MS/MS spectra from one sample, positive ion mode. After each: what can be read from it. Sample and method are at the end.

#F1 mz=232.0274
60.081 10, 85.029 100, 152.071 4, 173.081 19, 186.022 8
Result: Best ion formula, uncertain: C8H10NO5S+. tR 0.7 min.
Peaks: 85.029 C4H5O2+; 186.022 C7H8NO3S+

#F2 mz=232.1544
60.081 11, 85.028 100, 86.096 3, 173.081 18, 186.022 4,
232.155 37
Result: CAR 4:0, C11H22NO4, [M]+ (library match). tR 0.7 min.
Peaks: 60.081 C3H10N+; 85.028 C4H5O2+; 173.081 C8H13O4+; 232.155 C11H22NO4+ precursor

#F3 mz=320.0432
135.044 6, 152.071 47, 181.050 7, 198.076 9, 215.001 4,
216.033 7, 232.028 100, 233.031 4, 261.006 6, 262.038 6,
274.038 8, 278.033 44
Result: C11H14NO8S+; most likely C11H13NO8S as [M+H]+. No structure assigned. Likely class: Carboxylic acids and derivatives. tR 0.7 min.
Possible structures for C11H13NO8S [M+H]+ (probability): 0.15 CC(=O)NC(Cc1ccc(O)c(OS(=O)(=O)O)c1)C(=O)O (in silico); 0.06 CC(=O)NC(Cc1ccc(OS(=O)(=O)O)c(O)c1)C(=O)O (in silico); 0.79 none of these
Peaks: 135.044 C8H7O2+; 152.071 C8H10NO2+; 181.050 C9H9O4+; 198.076 C9H12NO4+; 215.001 C8H7O5S+; 216.033 C8H10NO4S+; 232.028 C8H10NO5S+; 261.006 C9H9O7S+; 262.038 C9H12NO6S+; 274.038 C10H12NO6S+; 278.033 C9H12NO7S+

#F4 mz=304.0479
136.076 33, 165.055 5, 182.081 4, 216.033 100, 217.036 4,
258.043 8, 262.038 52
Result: C11H14NO7S+; most likely C11H13NO7S as [M+H]+. No structure assigned. tR 0.7 min.
Possible structures for C11H13NO7S [M+H]+ (probability): 0.22 2-acetamido-3-(4-sulfooxyphenyl)propanoic acid, CC(=O)NC(Cc1ccc(OS(=O)(=O)O)cc1)C(=O)O (in silico); 0.78 none of these
Peaks: 136.076 C8H10NO+; 165.055 C9H9O3+; 216.033 C8H10NO4S+; 258.043 C10H12NO5S+; 262.038 C9H12NO6S+

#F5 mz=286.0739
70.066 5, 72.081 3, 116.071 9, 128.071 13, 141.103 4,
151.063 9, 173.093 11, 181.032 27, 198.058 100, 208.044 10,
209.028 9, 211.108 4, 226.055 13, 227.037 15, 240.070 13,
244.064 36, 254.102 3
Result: C12H16NO5S+; most likely C12H15NO5S as [M+H]+. No structure assigned. Likely class: Carboxylic acids and derivatives. tR 0.8 min.
Peaks: 70.066 C4H8N+; 116.071 C5H10NO2+; 128.071 C6H10NO2+; 181.032 C9H9O2S+; 198.058 C9H12NO2S+; 208.044 C10H10NO2S+; 209.028 C10H9O3S+; 226.055 C10H12NO3S+; 227.037 C10H11O4S+; 240.070 C11H14NO3S+; 244.064 C10H14NO4S+

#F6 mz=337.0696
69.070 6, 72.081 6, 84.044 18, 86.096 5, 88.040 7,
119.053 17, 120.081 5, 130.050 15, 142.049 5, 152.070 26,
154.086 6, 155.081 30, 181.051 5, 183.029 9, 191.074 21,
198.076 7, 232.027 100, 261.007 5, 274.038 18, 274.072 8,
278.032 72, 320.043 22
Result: C11H17N2O8S+; most likely C11H13NO8S as [M+NH4]+. No structure assigned. Likely class: Carboxylic acids and derivatives. tR 0.8 min.
Possible structures for C11H13NO8S [M+NH4]+ (probability): 0.12 CC(=O)NC(Cc1ccc(O)c(OS(=O)(=O)O)c1)C(=O)O (in silico); 0.05 CC(=O)NC(Cc1ccc(OS(=O)(=O)O)c(O)c1)C(=O)O (in silico); 0.83 none of these
Peaks: 69.070 C5H9+; 72.081 C4H10N+; 84.044 C4H6NO+; 86.096 C5H12N+; 88.040 C3H6NO2+; 119.053 C5H11OS+; 120.081 C8H10N+; 130.050 C5H8NO3+; 142.049 C6H8NO3+; 152.070 C8H10NO2+; 154.086 C8H12NO2+; 155.081 C7H11N2O2+; 181.051 C9H9O4+; 183.029 C8H7O5+; 191.074 C8H15O3S+; 198.076 C9H12NO4+; 232.027 C8H10NO5S+; 261.007 C9H9O7S+; 274.038 C10H12NO6S+; 278.032 C9H12NO7S+; 320.043 C11H14NO8S+

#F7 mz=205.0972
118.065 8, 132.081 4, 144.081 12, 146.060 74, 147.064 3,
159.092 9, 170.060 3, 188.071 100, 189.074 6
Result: [M+H]+ of Tryptophan (C11H12N2O2); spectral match. c1ccc2c(CC(N)C(=O)O)c[nH]c2c1 The spectrum does not separate it from O=C(O)CNCc1c[nH]c2ccccc12. Class: Organoheterocyclic compounds > Indoles and derivatives. tR 0.8 min.
Peaks: 118.065 C8H8N+; 132.081 C9H10N+; 144.081 C10H10N+; 146.060 C9H8NO+; 159.092 C10H11N2+; 170.060 C11H8NO+; 188.071 C11H10NO2+

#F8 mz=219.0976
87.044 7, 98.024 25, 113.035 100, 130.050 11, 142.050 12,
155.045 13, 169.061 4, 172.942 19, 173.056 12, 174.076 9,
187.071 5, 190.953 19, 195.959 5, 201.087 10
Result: C8H15N2O5+; most likely C8H14N2O5 as [M+H]+. No structure assigned. tR 0.8 min.
Peaks: 87.044 C4H7O2+; 98.024 C4H4NO2+; 113.035 C4H5N2O2+; 130.050 C5H8NO3+; 142.050 C6H8NO3+; 155.045 C6H7N2O3+; 173.056 C6H9N2O4+; 174.076 C7H12NO4+; 187.071 C7H11N2O4+; 201.087 C8H13N2O4+

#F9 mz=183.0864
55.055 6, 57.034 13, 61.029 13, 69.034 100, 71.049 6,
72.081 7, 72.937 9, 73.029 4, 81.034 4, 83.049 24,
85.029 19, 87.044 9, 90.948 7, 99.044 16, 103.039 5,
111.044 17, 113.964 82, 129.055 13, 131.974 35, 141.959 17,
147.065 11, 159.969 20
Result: C6H15O6+; most likely C6H14O6 as [M+H]+. No structure assigned. tR 0.9 min.
Possible structures for C6H14O6 [M+H]+ (probability): 0.40 Mannitol, OCC(O)C(O)C(O)C(O)CO; 0.60 none of these
Peaks: 55.055 C4H7+; 57.034 C3H5O+; 61.029 C2H5O2+; 69.034 C4H5O+; 71.049 C4H7O+; 81.034 C5H5O+; 83.049 C5H7O+; 85.029 C4H5O2+; 87.044 C4H7O2+; 99.044 C5H7O2+; 103.039 C4H7O3+; 111.044 C6H7O2+; 129.055 C6H9O3+; 147.065 C6H11O4+

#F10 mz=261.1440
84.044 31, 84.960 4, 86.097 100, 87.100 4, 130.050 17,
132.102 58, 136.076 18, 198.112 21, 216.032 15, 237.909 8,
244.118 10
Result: C11H20N2O5, seen as [M+H]+. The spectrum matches gamma-Glutamylleucine, CC(C)CC(NC(=O)CCC(N)C(=O)O)C(=O)O (MSI level 2). Regioisomers cannot be ruled out by MS2. Class: Organic acids and derivatives > Carboxylic acids and derivatives. tR 0.9 min.
Peaks: 84.044 C4H6NO+; 86.097 C5H12N+; 130.050 C5H8NO3+; 132.102 C6H14NO2+; 198.112 C10H16NO3+; 244.118 C11H18NO5+

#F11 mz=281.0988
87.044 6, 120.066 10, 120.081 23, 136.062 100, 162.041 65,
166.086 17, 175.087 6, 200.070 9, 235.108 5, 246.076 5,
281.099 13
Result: C10H13N6O4+; most likely C10H12N6O4 as [M+H]+. No structure assigned. tR 0.9 min.
Possible structures for C10H12N6O4 [M+H]+ (probability): 0.47 3-hydroxy-2-(7H-purin-6-ylcarbamoylamino)butanoic acid, CC(O)C(NC(=O)Nc1ncnc2nc[nH]c12)C(=O)O; 0.53 none of these
Peaks: 87.044 C4H7O2+; 120.066 C4H10NO3+; 136.062 C5H6N5+; 162.041 C6H4N5O+; 281.099 C10H13N6O4+ precursor

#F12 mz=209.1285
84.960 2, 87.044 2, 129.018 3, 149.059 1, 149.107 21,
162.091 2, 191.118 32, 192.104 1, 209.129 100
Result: Ion formula C11H17N2O2+; adduct and structure open. tR 0.9 min.
Peaks: 87.044 C4H7O2+; 149.107 C9H13N2+; 162.091 C10H12NO+; 191.118 C11H15N2O+; 209.129 C11H17N2O2+ precursor

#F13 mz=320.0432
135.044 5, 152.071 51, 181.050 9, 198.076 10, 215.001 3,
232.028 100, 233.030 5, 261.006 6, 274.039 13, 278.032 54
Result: C11H14NO8S+; most likely C11H13NO8S as [M+H]+. No structure assigned. Likely class: Carboxylic acids and derivatives. tR 0.9 min.
Possible structures for C11H13NO8S [M+H]+ (probability): 0.15 CC(=O)NC(Cc1ccc(O)c(OS(=O)(=O)O)c1)C(=O)O (in silico); 0.06 CC(=O)NC(Cc1ccc(OS(=O)(=O)O)c(O)c1)C(=O)O (in silico); 0.79 none of these
Peaks: 135.044 C8H7O2+; 152.071 C8H10NO2+; 181.050 C9H9O4+; 198.076 C9H12NO4+; 232.028 C8H10NO5S+; 261.006 C9H9O7S+; 274.039 C10H12NO6S+; 278.032 C9H12NO7S+

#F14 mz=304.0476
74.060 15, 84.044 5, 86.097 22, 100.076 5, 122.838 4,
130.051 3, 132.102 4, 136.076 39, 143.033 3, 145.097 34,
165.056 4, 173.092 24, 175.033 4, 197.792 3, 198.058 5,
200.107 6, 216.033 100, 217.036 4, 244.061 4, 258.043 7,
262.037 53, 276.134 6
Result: C11H14NO7S+; most likely C11H13NO7S as [M+H]+. No structure assigned. Likely class: Carboxylic acids and derivatives. tR 1.0 min.
Possible structures for C11H13NO7S [M+H]+ (probability): 0.22 2-acetamido-3-(4-sulfooxyphenyl)propanoic acid, CC(=O)NC(Cc1ccc(OS(=O)(=O)O)cc1)C(=O)O (in silico); 0.78 none of these
Peaks: 74.060 C3H8NO+; 84.044 C4H6NO+; 100.076 C5H10NO+; 136.076 C8H10NO+; 165.056 C9H9O3+; 198.058 C9H12NO2S+; 216.033 C8H10NO4S+; 258.043 C10H12NO5S+; 262.037 C9H12NO6S+

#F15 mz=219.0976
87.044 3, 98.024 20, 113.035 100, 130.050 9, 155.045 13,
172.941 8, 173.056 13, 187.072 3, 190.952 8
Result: C8H15N2O5+; most likely C8H14N2O5 as [M+H]+. No structure assigned. tR 1.0 min.
Peaks: 98.024 C4H4NO2+; 113.035 C4H5N2O2+; 130.050 C5H8NO3+; 155.045 C6H7N2O3+; 173.056 C6H9N2O4+

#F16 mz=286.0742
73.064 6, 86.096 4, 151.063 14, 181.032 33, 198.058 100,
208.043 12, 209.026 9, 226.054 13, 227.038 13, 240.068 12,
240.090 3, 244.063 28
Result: C12H16NO5S+; most likely C12H15NO5S as [M+H]+. No structure assigned. Likely class: Carboxylic acids and derivatives. tR 1.1 min.
Peaks: 151.063 C8H9NO2+•; 181.032 C9H9O2S+; 198.058 C9H12NO2S+; 208.043 C10H10NO2S+; 209.026 C10H9O3S+; 226.054 C10H12NO3S+; 227.038 C10H11O4S+; 240.068 C11H14NO3S+; 244.063 C10H14NO4S+

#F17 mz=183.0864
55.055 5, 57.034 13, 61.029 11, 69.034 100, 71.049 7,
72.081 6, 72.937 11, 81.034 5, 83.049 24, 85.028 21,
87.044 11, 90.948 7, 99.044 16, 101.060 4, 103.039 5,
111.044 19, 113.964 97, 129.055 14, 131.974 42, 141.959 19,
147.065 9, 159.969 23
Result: C6H15O6+; most likely C6H14O6 as [M+H]+. No structure assigned. tR 1.1 min.
Possible structures for C6H14O6 [M+H]+ (probability): 0.40 Mannitol, OCC(O)C(O)C(O)C(O)CO; 0.60 none of these
Peaks: 55.055 C4H7+; 57.034 C3H5O+; 61.029 C2H5O2+; 69.034 C4H5O+; 71.049 C4H7O+; 81.034 C5H5O+; 83.049 C5H7O+; 85.028 C4H5O2+; 87.044 C4H7O2+; 99.044 C5H7O2+; 101.060 C5H9O2+; 103.039 C4H7O3+; 111.044 C6H7O2+; 129.055 C6H9O3+; 147.065 C6H11O4+

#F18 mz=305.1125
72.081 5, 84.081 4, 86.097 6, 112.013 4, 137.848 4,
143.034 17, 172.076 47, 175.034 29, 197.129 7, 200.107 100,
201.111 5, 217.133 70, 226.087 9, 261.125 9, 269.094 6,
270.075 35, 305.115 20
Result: Ion formula C15H17N2O5+; adduct and structure open. tR 1.2 min.
Peaks: 72.081 C4H10N+; 84.081 C5H10N+; 86.097 C5H12N+; 143.034 C6H7O4+; 172.076 C11H10NO+; 200.107 C13H14NO+; 217.133 C13H17N2O+; 226.087 C14H12NO2+; 261.125 C14H17N2O3+; 270.075 C15H12NO4+; 305.115 C15H17N2O5+ precursor

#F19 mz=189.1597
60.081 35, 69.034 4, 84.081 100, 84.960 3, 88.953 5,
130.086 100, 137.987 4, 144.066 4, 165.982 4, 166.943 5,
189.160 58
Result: Ion formula C9H21N2O2+; adduct and structure open. tR 1.3 min.
Peaks: 60.081 C3H10N+; 69.034 C4H5O+; 84.081 C5H10N+; 130.086 C6H12NO2+; 189.160 C9H21N2O2+ precursor

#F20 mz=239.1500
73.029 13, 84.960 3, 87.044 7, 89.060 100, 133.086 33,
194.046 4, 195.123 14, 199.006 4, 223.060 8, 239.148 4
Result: Ion formula C10H23O6+; adduct and structure open. Likely class: Organooxygen compounds. Possibly formed in the source. tR 1.3 min.
Peaks: 73.029 C3H5O2+; 87.044 C4H7O2+; 89.060 C4H9O2+; 133.086 C6H13O3+; 195.123 C8H19O5+; 239.148 C10H23O6+ precursor

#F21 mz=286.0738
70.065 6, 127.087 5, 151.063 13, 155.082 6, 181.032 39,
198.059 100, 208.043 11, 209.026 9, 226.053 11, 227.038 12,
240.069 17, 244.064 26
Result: C12H16NO5S+; most likely C12H15NO5S as [M+H]+. No structure assigned. Likely class: Carboxylic acids and derivatives. tR 1.3 min.
Peaks: 70.065 C4H8N+; 151.063 C8H9NO2+•; 181.032 C9H9O2S+; 198.059 C9H12NO2S+; 208.043 C10H10NO2S+; 209.026 C10H9O3S+; 226.053 C10H12NO3S+; 227.038 C10H11O4S+; 240.069 C11H14NO3S+; 244.064 C10H14NO4S+

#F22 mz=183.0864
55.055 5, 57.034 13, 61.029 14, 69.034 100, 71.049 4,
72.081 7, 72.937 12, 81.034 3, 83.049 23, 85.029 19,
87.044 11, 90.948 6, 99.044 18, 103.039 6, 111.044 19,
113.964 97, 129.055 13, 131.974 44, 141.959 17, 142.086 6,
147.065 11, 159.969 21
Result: C6H15O6+; most likely C6H14O6 as [M+H]+. No structure assigned. tR 1.3 min.
Possible structures for C6H14O6 [M+H]+ (probability): 0.40 Mannitol, OCC(O)C(O)C(O)C(O)CO; 0.60 none of these
Peaks: 55.055 C4H7+; 57.034 C3H5O+; 61.029 C2H5O2+; 69.034 C4H5O+; 71.049 C4H7O+; 83.049 C5H7O+; 85.029 C4H5O2+; 87.044 C4H7O2+; 99.044 C5H7O2+; 103.039 C4H7O3+; 111.044 C6H7O2+; 129.055 C6H9O3+; 147.065 C6H11O4+

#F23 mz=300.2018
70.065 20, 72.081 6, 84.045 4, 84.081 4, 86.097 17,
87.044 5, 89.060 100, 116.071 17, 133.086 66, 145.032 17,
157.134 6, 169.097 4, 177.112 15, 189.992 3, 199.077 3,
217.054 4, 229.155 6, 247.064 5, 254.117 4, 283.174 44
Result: [M+NH4]+ of C12H26O7: Hexaethylene glycol, OCCOCCOCCOCCOCCOCCO. Likely class: Organooxygen compounds. tR 1.4 min.
Possible structures for C12H26O7 [M+NH4]+ (probability): 0.96 Hexaethylene glycol, OCCOCCOCCOCCOCCOCCO; 0.04 none of these
Peaks: 87.044 C4H7O2+; 89.060 C4H9O2+ (*CCOCCO); 133.086 C6H13O3+ (*CCOCCOCCO); 283.174 C12H27O7+

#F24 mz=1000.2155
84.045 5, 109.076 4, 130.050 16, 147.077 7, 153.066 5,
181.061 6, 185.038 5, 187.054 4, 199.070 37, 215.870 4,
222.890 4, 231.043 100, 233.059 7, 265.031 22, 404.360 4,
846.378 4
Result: No confident match or formula. tR 1.4 min.

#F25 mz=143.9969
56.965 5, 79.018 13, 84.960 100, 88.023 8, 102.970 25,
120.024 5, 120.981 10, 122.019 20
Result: No annotation. tR 1.5 min.

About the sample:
Source given for the study: environmental samples
Mass spectrometer: Q Exactive
Preparation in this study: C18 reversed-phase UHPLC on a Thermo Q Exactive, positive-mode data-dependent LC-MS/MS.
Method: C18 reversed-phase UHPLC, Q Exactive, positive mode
Data set: EMP 500 Metabolomics
Tags: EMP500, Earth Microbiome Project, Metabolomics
